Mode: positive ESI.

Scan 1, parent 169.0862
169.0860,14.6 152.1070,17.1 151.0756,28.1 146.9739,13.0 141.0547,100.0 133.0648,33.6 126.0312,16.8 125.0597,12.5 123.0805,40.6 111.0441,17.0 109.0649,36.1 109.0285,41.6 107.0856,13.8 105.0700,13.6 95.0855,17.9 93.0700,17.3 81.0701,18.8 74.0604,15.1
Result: Ion formula C9H13O3+; adduct and structure open. Confidence 1.00. It comes off at 1.4 min.
Annotated peaks: 169.0860: C9H13O3+ precursor | 151.0756: C9H11O2+ (H2O lost) | 141.0547: C7H9O3+ (C2H4 lost) | 133.0648: C9H9O+ (2 H2O lost) | 126.0312: C6H6O3+• | 125.0597: C7H9O2+ (C2H4O lost) | 123.0805: C8H11O+ (CH2O2 lost) | 111.0441: C6H7O2+ (C3H6O lost) | 109.0649: C7H9O+ (C2H4O2 lost) | 109.0285: C6H5O2+ (C3H8O lost) | 107.0856: C8H11+ (CH2O3 lost) | 105.0700: C8H9+ (CH2O2 + H2O lost) | 95.0855: C7H11+ (C2H2O3 lost) | 93.0700: C7H9+ (C2H4O3 lost) | 81.0701: C6H9+ (C3H4O3 lost)

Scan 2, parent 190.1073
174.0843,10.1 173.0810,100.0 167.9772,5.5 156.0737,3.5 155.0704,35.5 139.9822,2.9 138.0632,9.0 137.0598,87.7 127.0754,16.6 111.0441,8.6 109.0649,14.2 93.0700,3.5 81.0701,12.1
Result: Ion formula C8H16NO4+; adduct and structure open. Confidence 1.00. It comes off at 1.4 min.
Annotated peaks: 173.0810: C8H13O4+ (NH3 lost) | 155.0704: C8H11O3+ (H2O + NH3 lost) | 137.0598: C8H9O2+ (2 H2O + NH3 lost) | 127.0754: C7H11O2+ (CH5NO2 lost) | 111.0441: C6H7O2+ (C2H9NO2 lost) | 109.0649: C7H9O+ (CH7NO3 lost) | 81.0701: C6H9+

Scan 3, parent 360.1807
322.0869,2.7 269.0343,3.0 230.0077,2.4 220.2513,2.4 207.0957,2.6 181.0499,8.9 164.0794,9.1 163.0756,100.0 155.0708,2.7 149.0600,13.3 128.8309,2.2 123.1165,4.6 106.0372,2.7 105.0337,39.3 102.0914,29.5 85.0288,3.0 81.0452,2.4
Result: Ion formula C20H26NO5+; adduct and structure open. Confidence 0.92. It comes off at 1.4 min.
Annotated peaks: 181.0499: C9H9O4+ | 163.0756: C10H11O2+ | 149.0600: C9H9O2+ | 123.1165: C9H15+ | 105.0337: C7H5O+

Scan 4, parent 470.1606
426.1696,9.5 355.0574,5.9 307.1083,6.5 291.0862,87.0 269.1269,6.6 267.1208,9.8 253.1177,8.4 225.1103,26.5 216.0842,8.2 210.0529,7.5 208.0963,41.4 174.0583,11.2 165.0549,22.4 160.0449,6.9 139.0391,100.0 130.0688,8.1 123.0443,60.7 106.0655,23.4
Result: No annotation. It comes off at 1.4 min.

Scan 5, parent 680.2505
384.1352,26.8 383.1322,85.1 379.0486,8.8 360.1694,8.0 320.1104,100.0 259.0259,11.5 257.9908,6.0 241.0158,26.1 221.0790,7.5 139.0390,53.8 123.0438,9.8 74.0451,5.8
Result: No annotation. It comes off at 1.5 min.

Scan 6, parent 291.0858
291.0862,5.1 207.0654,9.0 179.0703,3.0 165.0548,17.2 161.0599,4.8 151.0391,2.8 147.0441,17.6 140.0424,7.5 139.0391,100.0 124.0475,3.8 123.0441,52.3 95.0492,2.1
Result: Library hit: epicatechin; C15H14O6; [M+H]+; Oc1cc(O)c2c(c1)OC(c1ccc(O)c(O)c1)C(O)C2. Could also be 3`,4,4`,5,7-Pentahydroxyflavan (Oc1cc(O)c2c(c1)OC(c1ccc(O)c(O)c1)CC2O). It comes off at 1.5 min.
Annotated peaks: 291.0862: C15H15O6+ precursor | 207.0654: C11H11O4+ (C4H4O2 lost) | 179.0703: C10H11O3+ | 165.0548: C9H9O3+ | 161.0599: C10H9O2+ | 151.0391: C8H7O3+ | 147.0441: C9H7O2+ | 139.0391: C7H7O3+ | 123.0441: C7H7O2+ | 95.0492: C6H7O+

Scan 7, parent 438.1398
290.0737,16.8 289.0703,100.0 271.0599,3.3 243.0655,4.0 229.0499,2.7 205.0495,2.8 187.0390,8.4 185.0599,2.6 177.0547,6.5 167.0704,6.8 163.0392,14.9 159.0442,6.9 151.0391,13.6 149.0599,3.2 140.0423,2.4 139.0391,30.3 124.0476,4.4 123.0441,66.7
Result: C20H24NO10+; most likely C20H20O10 as [M+NH4]+. No structure assigned. Confidence 0.99. It comes off at 1.5 min.
Annotated peaks: 289.0703: C15H13O6+ | 243.0655: C14H11O4+ | 187.0390: C11H7O3+ | 177.0547: C10H9O3+ | 167.0704: C9H11O3+ | 163.0392: C9H7O3+ | 159.0442: C10H7O2+ | 151.0391: C8H7O3+ | 139.0391: C7H7O3+ | 123.0441: C7H7O2+

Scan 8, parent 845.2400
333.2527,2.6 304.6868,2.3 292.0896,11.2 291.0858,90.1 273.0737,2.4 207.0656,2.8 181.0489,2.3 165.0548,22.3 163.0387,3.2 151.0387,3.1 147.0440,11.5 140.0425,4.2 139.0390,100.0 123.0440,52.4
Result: No annotation. It comes off at 1.5 min.

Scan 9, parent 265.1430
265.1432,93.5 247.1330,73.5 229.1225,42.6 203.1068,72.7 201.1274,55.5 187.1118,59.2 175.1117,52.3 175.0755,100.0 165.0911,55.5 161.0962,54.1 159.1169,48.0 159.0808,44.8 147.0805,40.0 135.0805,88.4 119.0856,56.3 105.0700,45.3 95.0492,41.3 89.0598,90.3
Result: Ion formula C15H21O4+; adduct and structure open. Confidence 1.00. It comes off at 1.6 min.
Annotated peaks: 265.1432: C15H21O4+ precursor | 247.1330: C15H19O3+ (H2O lost) | 229.1225: C15H17O2+ (2 H2O lost) | 203.1068: C13H15O2+ (C2H6O2 lost) | 201.1274: C14H17O+ (CH2O2 + H2O lost) | 187.1118: C13H15O+ (C2H6O3 lost) | 175.1117: C12H15O+ (C3H6O3 lost) | 175.0755: C11H11O2+ (C4H10O2 lost) | 165.0911: C10H13O2+ | 161.0962: C11H13O+ | 159.1169: C12H15+ | 159.0808: C11H11O+ | 147.0805: C10H11O+ | 135.0805: C9H11O+ | 119.0856: C9H11+ | 105.0700: C8H9+ | 95.0492: C6H7O+

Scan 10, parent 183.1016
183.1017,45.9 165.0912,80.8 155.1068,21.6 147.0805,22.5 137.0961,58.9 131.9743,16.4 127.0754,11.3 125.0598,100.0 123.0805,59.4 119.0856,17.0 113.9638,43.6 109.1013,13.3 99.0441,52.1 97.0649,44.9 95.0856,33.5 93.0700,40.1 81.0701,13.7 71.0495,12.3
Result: Ion formula C10H15O3+; adduct and structure open. Confidence 1.00. It comes off at 1.6 min.
Annotated peaks: 183.1017: C10H15O3+ precursor | 165.0912: C10H13O2+ (H2O lost) | 155.1068: C9H15O2+ (CO lost) | 147.0805: C10H11O+ (2 H2O lost) | 137.0961: C9H13O+ (CH2O2 lost) | 127.0754: C7H11O2+ (C3H4O lost) | 125.0598: C7H9O2+ (C3H6O lost) | 123.0805: C8H11O+ (C2H4O2 lost) | 119.0856: C9H11+ (CH2O2 + H2O lost) | 109.1013: C8H13+ (C2H2O3 lost) | 99.0441: C5H7O2+ (C5H8O lost) | 97.0649: C6H9O+ (C4H6O2 lost) | 95.0856: C7H11+ (C3H4O3 lost) | 93.0700: C7H9+ (C3H6O3 lost) | 81.0701: C6H9+ | 71.0495: C4H7O+

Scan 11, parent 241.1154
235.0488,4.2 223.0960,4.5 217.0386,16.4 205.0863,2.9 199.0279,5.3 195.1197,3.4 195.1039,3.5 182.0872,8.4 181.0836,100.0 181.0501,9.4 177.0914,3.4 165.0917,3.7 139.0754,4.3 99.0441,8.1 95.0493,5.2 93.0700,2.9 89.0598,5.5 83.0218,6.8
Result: Not annotated. It comes off at 1.7 min.

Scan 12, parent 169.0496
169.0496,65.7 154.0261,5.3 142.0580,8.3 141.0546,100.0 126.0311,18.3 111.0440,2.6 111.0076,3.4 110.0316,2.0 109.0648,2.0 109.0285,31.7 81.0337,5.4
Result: C8H9O4+; most likely C8H8O4 as [M+H]+. No structure assigned. Confidence 0.84. It comes off at 1.7 min.
Annotated peaks: 169.0496: C8H9O4+ precursor | 141.0546: C7H9O3+ (CO lost) | 126.0311: C6H6O3+• | 109.0285: C6H5O2+ (C2H4O2 lost) | 81.0337: C5H5O+ (C3H4O3 lost)
Ranked candidates for C8H8O4 [M+H]+: 0.30 2,6-Dimethoxyquinone, COC1=CC(=O)C=C(OC)C1=O | 0.17 2,5-Dimethoxy-1,4-benzoquinone, COC1=CC(=O)C(OC)=CC1=O | 0.09 4,5-dimethoxycyclohexa-3,5-diene-1,2-dione, COC1=CC(=O)C(=O)C=C1OC | 0.05 3,5-dimethoxycyclohexa-3,5-diene-1,2-dione, COC1=CC(=O)C(=O)C(OC)=C1 | 0.39 not listed

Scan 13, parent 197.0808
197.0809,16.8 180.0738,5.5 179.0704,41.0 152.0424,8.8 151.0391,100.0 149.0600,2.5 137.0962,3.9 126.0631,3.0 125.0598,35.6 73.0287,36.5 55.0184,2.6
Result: Ion formula C10H13O4+; adduct and structure open. Confidence 1.00. It comes off at 1.7 min.
Annotated peaks: 197.0809: C10H13O4+ precursor | 179.0704: C10H11O3+ (H2O lost) | 151.0391: C8H7O3+ (C2H6O lost) | 125.0598: C7H9O2+ (C3H4O2 lost) | 73.0287: C3H5O2+

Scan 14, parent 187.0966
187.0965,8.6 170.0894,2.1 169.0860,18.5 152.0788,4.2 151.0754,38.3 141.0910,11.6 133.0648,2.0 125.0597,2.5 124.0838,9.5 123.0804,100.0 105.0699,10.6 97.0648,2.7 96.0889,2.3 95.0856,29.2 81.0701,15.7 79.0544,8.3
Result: Ion formula C9H15O4+; adduct and structure open. Confidence 1.00. It comes off at 1.8 min.
Annotated peaks: 187.0965: C9H15O4+ precursor | 169.0860: C9H13O3+ (H2O lost) | 151.0754: C9H11O2+ (2 H2O lost) | 141.0910: C8H13O2+ (CH2O2 lost) | 123.0804: C8H11O+ (CH2O2 + H2O lost) | 105.0699: C8H9+ (CH6O4 lost) | 95.0856: C7H11+ (C2H4O4 lost) | 81.0701: C6H9+ | 79.0544: C6H7+

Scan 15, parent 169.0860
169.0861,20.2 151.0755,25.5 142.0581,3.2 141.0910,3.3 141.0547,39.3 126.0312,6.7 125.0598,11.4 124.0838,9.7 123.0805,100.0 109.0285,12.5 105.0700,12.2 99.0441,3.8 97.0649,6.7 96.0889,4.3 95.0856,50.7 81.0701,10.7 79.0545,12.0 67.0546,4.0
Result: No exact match. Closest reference: Terrein, CCCC1CC(=O)C(=O)C1=O ([M+H]+ 155.0703), shifted by +14.0157 (+CH2). Ion C9H13O3+, neutral C9H12O3. The formula is firmer than the structure. Possibly an in-source product of scan 14. It comes off at 1.8 min.
Annotated peaks: 169.0861: C9H13O3+ precursor | 151.0755: C9H11O2+ (H2O lost) | 141.0910: C8H13O2+ (CO lost) | 125.0598: C7H9O2+ (C2H4O lost) | 123.0805: C8H11O+ (CH2O2 lost) | 109.0285: C6H5O2+ (C3H8O lost) | 105.0700: C8H9+ (CH2O2 + H2O lost) | 99.0441: C5H7O2+ (C4H6O lost) | 97.0649: C6H9O+ (C3H4O2 lost) | 95.0856: C7H11+ (C2H2O3 lost) | 81.0701: C6H9+ (C3H4O3 lost) | 79.0545: C6H7+ (C3H6O3 lost) | 67.0546: C5H7+

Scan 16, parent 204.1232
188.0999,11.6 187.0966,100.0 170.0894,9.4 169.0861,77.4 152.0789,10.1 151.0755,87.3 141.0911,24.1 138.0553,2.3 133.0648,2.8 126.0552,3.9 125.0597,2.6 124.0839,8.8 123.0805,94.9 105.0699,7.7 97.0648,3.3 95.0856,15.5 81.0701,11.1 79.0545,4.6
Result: Ion formula C9H18NO4+; adduct and structure open. Confidence 1.00. It comes off at 1.8 min.
Annotated peaks: 187.0966: C9H15O4+ (NH3 lost) | 169.0861: C9H13O3+ (H2O + NH3 lost) | 151.0755: C9H11O2+ (2 H2O + NH3 lost) | 141.0911: C8H13O2+ (CH5NO2 lost) | 123.0805: C8H11O+ (CH7NO3 lost) | 105.0699: C8H9+ (CH9NO4 lost) | 95.0856: C7H11+ | 81.0701: C6H9+ | 79.0545: C6H7+

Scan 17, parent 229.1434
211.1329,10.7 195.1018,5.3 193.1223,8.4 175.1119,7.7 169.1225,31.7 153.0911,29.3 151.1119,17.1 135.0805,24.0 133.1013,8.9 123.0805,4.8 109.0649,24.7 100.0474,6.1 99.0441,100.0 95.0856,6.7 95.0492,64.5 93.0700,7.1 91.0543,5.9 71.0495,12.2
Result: C12H21O4+; most likely C12H20O4 as [M+H]+. No structure assigned. Confidence 0.96. It comes off at 1.8 min.
Annotated peaks: 211.1329: C12H19O3+ (H2O lost) | 195.1018: C11H15O3+ (CH6O lost) | 193.1223: C12H17O2+ (2 H2O lost) | 175.1119: C12H15O+ (3 H2O lost) | 169.1225: C10H17O2+ (C2H4O2 lost) | 153.0911: C9H13O2+ (C3H8O2 lost) | 151.1119: C10H15O+ (C2H6O3 lost) | 135.0805: C9H11O+ (C3H10O3 lost) | 133.1013: C10H13+ (C2H8O4 lost) | 123.0805: C8H11O+ | 109.0649: C7H9O+ | 99.0441: C5H7O2+ | 95.0856: C7H11+ | 95.0492: C6H7O+ | 93.0700: C7H9+ | 91.0543: C7H7+ | 71.0495: C4H7O+

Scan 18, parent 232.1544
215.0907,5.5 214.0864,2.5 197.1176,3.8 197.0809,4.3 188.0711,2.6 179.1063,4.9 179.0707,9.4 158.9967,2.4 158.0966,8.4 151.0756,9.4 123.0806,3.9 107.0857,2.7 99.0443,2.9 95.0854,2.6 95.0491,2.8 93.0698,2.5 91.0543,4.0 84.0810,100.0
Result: Ion formula C11H22NO4+; adduct and structure open. Confidence 0.99. It comes off at 1.8 min.
Annotated peaks: 179.1063: C11H15O2+ (2 H2O + NH3 lost) | 151.0756: C9H11O2+ (C2H11NO2 lost) | 91.0543: C7H7+ | 84.0810: C5H10N+

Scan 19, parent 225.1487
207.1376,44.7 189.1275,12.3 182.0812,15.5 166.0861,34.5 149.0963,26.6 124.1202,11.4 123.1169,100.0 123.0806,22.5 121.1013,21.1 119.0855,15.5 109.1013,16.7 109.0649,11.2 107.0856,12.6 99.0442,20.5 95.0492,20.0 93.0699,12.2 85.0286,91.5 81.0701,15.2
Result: Ion formula C13H21O3+; adduct and structure open. Confidence 1.00. It comes off at 1.8 min.
Annotated peaks: 207.1376: C13H19O2+ (H2O lost) | 189.1275: C13H17O+ (2 H2O lost) | 149.0963: C10H13O+ (C3H8O2 lost) | 123.1169: C9H15+ | 123.0806: C8H11O+ | 121.1013: C9H13+ | 119.0855: C9H11+ | 109.1013: C8H13+ | 109.0649: C7H9O+ | 107.0856: C8H11+ | 99.0442: C5H7O2+ | 95.0492: C6H7O+ | 93.0699: C7H9+ | 85.0286: C4H5O2+ | 81.0701: C6H9+

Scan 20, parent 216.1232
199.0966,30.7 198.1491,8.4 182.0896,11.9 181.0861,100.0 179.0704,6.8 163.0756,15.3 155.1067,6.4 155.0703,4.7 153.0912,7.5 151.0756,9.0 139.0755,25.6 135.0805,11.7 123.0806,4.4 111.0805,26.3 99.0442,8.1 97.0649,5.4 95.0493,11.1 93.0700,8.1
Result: C10H18NO4+; most likely C10H14O4 as [M+NH4]+. No structure assigned. Confidence 0.96. It comes off at 1.8 min.
Annotated peaks: 199.0966: C10H15O4+ (NH3 lost) | 181.0861: C10H13O3+ (H2O + NH3 lost) | 163.0756: C10H11O2+ (2 H2O + NH3 lost) | 155.1067: C9H15O2+ (CH3NO2 lost) | 155.0703: C8H11O3+ (C2H7NO lost) | 153.0912: C9H13O2+ (CH5NO2 lost) | 151.0756: C9H11O2+ (CH7NO2 lost) | 139.0755: C8H11O2+ (C2H7NO2 lost) | 135.0805: C9H11O+ (CH7NO3 lost) | 123.0806: C8H11O+ (C2H7NO3 lost) | 111.0805: C7H11O+ | 99.0442: C5H7O2+ | 97.0649: C6H9O+ | 95.0493: C6H7O+ | 93.0700: C7H9+
Ranked candidates for C10H14O4 [M+NH4]+: 0.15 1-(2-methyl-5-oxooxolan-2-yl)pentane-1,4-dione, CC(=O)CCC(=O)C1(C)CCC(=O)O1 | 0.03 5-methyl-5-[(5-oxooxolan-2-yl)methyl]oxolan-2-one, CC1(CC2CCC(=O)O2)CCC(=O)O1 | 0.82 not listed

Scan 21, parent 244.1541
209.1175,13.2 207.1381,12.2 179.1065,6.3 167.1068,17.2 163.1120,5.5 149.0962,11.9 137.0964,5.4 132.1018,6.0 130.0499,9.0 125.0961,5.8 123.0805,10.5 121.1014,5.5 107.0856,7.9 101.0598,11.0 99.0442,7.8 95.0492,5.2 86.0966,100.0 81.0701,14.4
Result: Ion formula C12H22NO4+; adduct and structure open. Likely class: Carboxylic acids and derivatives. Confidence 0.98. It comes off at 1.8 min.
Annotated peaks: 209.1175: C12H17O3+ (H2O + NH3 lost) | 179.1065: C11H15O2+ (CH7NO2 lost) | 167.1068: C10H15O2+ (C2H7NO2 lost) | 163.1120: C11H15O+ (CH7NO3 lost) | 149.0962: C10H13O+ (C2H9NO3 lost) | 137.0964: C9H13O+ | 132.1018: C6H14NO2+ | 130.0499: C5H8NO3+ | 125.0961: C8H13O+ | 123.0805: C8H11O+ | 121.1014: C9H13+ | 107.0856: C8H11+ | 101.0598: C5H9O2+ | 99.0442: C5H7O2+ | 95.0492: C6H7O+ | 86.0966: C5H12N+ | 81.0701: C6H9+

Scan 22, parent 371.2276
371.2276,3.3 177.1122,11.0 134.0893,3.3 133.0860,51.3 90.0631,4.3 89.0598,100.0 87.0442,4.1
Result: Best structure, with high confidence: Octaethylene glycol, OCCOCCOCCOCCOCCOCCOCCOCCO (C16H34O9, [M+H]+). Confidence 0.92. It comes off at 1.8 min.
Annotated peaks: 371.2276: C16H35O9+ precursor | 177.1122: C8H17O4+ from *CCOCCOCCOCCO | 133.0860: C6H13O3+ from *CCOCCOCCO | 89.0598: C4H9O2+ from *CCOCCO | 87.0442: C4H7O2+
Ranked candidates for C16H34O9 [M+H]+: 0.92 Octaethylene glycol, OCCOCCOCCOCCOCCOCCOCCOCCO | 0.08 not listed

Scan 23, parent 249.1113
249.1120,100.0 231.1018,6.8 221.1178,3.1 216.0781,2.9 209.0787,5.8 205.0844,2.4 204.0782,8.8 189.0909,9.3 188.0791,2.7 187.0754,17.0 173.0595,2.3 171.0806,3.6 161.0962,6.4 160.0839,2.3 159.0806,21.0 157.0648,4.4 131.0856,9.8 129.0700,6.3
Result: Ion formula C14H17O4+; adduct and structure open. Confidence 1.00. It comes off at 1.9 min.
Annotated peaks: 249.1120: C14H17O4+ precursor | 231.1018: C14H15O3+ (H2O lost) | 221.1178: C13H17O3+ (CO lost) | 216.0781: C13H12O3+• | 204.0782: C12H12O3+• | 189.0909: C12H13O2+ (C2H4O2 lost) | 187.0754: C12H11O2+ (C2H6O2 lost) | 173.0595: C11H9O2+ (C3H8O2 lost) | 171.0806: C12H11O+ (C2H6O3 lost) | 161.0962: C11H13O+ (C3H4O3 lost) | 159.0806: C11H11O+ (C3H6O3 lost) | 157.0648: C11H9O+ (C3H8O3 lost) | 131.0856: C10H11+ | 129.0700: C10H9+

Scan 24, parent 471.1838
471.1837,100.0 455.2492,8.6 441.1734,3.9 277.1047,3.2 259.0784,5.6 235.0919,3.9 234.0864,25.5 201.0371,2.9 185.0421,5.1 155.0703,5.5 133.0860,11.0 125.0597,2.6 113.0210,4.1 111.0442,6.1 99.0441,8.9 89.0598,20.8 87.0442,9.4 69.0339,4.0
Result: C20H32NaO11+; most likely C20H32O11 as [M+Na]+. No structure assigned. Confidence 0.96. It comes off at 1.9 min.
Annotated peaks: 471.1837: C20H32NaO11+ precursor | 441.1734: C19H30NaO10+ (CH2O lost) | 277.1047: C13H18NaO5+ | 259.0784: C9H16NaO7+ | 234.0864: C11H15NaO4+• | 201.0371: C6H10NaO6+ | 185.0421: C6H10NaO5+ | 155.0703: C8H11O3+ | 133.0860: C6H13O3+ | 125.0597: C7H9O2+ | 113.0210: C3H6NaO3+ | 111.0442: C6H7O2+ | 99.0441: C5H7O2+ | 89.0598: C4H9O2+ | 87.0442: C4H7O2+ | 69.0339: C4H5O+
Ranked candidates for C20H32O11 [M+Na]+: 0.12 COc1cc(OC(CO)COC2OC(CO)C(O)C(O)C2O)c(OC)cc1CCCO | 0.11 COc1cc(CCCO)cc(OC)c1OC(CO)COC1OC(CO)C(O)C(O)C1O (in silico) | 0.77 not listed

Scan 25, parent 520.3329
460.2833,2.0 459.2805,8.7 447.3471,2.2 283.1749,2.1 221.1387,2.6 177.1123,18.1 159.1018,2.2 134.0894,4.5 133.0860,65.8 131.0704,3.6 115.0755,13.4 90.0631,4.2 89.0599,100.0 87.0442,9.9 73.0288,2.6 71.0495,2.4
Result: [M+NH4]+, C22H46O12, OCCOCCOCCOCCOCCOCCOCCOCCOCCOCCOCCO, undecaethylene glycol [level 2]. It comes off at 2.0 min.
Annotated peaks: 221.1387: C10H21O5+ from *CCOCCOCCOCCOCCO | 177.1123: C8H17O4+ from *CCOCCOCCOCCO | 133.0860: C6H13O3+ from *CCOCCOCCO | 131.0704: C6H11O3+ | 89.0599: C4H9O2+ from *CCOCCO | 87.0442: C4H7O2+

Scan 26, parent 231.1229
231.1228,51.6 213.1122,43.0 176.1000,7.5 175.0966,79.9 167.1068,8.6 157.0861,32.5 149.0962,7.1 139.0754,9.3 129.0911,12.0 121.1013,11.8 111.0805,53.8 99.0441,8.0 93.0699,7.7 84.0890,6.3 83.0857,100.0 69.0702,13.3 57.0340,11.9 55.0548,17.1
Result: Level 3: related to the [M+H]+ ion of Suberyl glycine, O=C(O)CCCCCCC(=O)NCC(=O)O, with +CH -N (-0.9952 Da). Ion C11H19O5+, neutral C11H18O5. The scaffold is a hypothesis. It comes off at 2.0 min.
Annotated peaks: 231.1228: C11H19O5+ precursor | 213.1122: C11H17O4+ (H2O lost) | 175.0966: C8H15O4+ (C3H4O lost) | 167.1068: C10H15O2+ (CH2O2 + H2O lost) | 157.0861: C8H13O3+ (C3H6O2 lost) | 149.0962: C10H13O+ (CH6O4 lost) | 139.0754: C8H11O2+ (C3H8O3 lost) | 129.0911: C7H13O2+ | 111.0805: C7H11O+ | 93.0699: C7H9+ | 83.0857: C6H11+ | 69.0702: C5H9+ | 55.0548: C4H7+

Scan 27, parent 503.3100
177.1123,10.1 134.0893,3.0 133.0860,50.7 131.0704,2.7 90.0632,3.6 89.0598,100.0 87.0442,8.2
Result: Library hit: undecaethylene glycol; C22H46O12; [M+H]+; OCCOCCOCCOCCOCCOCCOCCOCCOCCOCCOCCO. It comes off at 2.0 min.
Annotated peaks: 177.1123: C8H17O4+ from *CCOCCOCCOCCO | 133.0860: C6H13O3+ from *CCOCCOCCO | 131.0704: C6H11O3+ | 89.0598: C4H9O2+ from *CCOCCO | 87.0442: C4H7O2+

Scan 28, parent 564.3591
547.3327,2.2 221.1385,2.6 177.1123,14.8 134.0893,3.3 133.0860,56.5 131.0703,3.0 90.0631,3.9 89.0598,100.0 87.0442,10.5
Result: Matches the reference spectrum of dodecaethylene glycol. Formula C24H50O13, ion [M+NH4]+, structure OCCOCCOCCOCCOCCOCCOCCOCCOCCOCCOCCOCCO. It comes off at 2.0 min.
Annotated peaks: 547.3327: C24H51O13+ (NH3 lost) | 221.1385: C10H21O5+ from *CCOCCOCCOCCOCCO | 177.1123: C8H17O4+ from *CCOCCOCCOCCO | 133.0860: C6H13O3+ from *CCOCCOCCO | 131.0703: C6H11O3+ | 89.0598: C4H9O2+ from *CCOCCO | 87.0442: C4H7O2+

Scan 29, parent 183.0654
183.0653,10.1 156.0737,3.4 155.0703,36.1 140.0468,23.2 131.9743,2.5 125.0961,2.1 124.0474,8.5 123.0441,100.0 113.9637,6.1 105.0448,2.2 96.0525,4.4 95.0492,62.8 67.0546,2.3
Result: C9H11O4+; most likely C9H10O4 as [M+H]+. No structure assigned. Confidence 0.96. It comes off at 2.1 min.
Annotated peaks: 183.0653: C9H11O4+ precursor | 155.0703: C8H11O3+ (CO lost) | 140.0468: C7H8O3+• | 123.0441: C7H7O2+ (C2H4O2 lost) | 95.0492: C6H7O+ (C3H4O3 lost)
Ranked candidates for C9H10O4 [M+H]+: 0.29 Syringaldehyde, COc1cc(C=O)cc(OC)c1O | 0.03 5-hydroxy-2,4-dimethoxybenzaldehyde, COc1cc(OC)c(C=O)cc1O | 0.03 4-hydroxy-2,5-dimethoxybenzaldehyde, COc1cc(C=O)c(OC)cc1O | 0.65 not listed

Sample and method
Sample origin: Homo sapiens
MS platform: Q Exactive
Extract: ethanol-water (9:1)
Material: feces
Method: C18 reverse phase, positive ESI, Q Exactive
Time: day 4
MassIVE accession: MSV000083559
